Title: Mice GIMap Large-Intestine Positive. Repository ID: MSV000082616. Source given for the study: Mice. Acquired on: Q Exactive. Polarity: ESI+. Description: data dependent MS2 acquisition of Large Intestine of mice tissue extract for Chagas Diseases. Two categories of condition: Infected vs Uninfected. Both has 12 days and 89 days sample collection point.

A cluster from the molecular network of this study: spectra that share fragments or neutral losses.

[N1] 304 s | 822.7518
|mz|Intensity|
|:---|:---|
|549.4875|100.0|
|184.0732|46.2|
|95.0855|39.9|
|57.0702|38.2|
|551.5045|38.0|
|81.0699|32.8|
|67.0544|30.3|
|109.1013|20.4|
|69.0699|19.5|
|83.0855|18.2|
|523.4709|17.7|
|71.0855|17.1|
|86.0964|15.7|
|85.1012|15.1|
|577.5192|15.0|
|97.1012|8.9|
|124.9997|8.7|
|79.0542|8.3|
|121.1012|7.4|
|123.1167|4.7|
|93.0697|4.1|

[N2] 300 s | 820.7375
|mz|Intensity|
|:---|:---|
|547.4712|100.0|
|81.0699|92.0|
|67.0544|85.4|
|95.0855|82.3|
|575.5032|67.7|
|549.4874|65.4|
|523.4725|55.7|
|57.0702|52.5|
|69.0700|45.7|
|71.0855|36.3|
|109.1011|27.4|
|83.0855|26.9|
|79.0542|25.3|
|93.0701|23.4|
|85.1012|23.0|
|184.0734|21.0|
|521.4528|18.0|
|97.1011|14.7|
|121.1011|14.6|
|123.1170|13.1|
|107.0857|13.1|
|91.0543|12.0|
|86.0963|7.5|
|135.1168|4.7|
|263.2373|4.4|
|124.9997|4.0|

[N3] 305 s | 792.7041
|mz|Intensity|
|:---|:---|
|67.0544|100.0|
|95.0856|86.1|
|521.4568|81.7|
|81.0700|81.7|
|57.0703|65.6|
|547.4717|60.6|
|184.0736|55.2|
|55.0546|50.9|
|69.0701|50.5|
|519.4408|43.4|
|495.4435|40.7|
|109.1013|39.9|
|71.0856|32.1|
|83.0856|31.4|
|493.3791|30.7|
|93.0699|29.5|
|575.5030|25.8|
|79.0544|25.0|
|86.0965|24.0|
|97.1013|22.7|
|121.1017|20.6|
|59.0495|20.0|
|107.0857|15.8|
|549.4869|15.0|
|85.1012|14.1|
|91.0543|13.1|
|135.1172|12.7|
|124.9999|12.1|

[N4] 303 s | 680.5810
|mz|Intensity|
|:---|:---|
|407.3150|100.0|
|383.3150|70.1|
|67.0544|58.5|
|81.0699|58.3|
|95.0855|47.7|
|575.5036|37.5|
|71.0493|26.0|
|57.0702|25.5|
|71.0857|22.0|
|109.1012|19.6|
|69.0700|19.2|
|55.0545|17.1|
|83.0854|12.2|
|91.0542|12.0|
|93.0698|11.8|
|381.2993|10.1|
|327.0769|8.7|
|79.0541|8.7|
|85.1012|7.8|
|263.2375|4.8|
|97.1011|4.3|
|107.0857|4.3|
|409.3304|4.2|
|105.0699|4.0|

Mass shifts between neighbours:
N1 - N2: 2.0143 (+H2)
N2 - N4: 140.1565 (+C10H20)
N2 - N3: 28.0334 (+C2H4)

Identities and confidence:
N2: triacylglycerol; TG 48:2; C51H94O6; [M+NH4]+.
N1: Precursor ion composition C51H100NO6+; no structure assigned.
N4: C41H78NO6+; most likely C41H74O6 as [M+NH4]+. No structure assigned. Class: Glycerolipids.
N3: Formula only (level 4): ion C49H94NO6+; adduct uncertain.
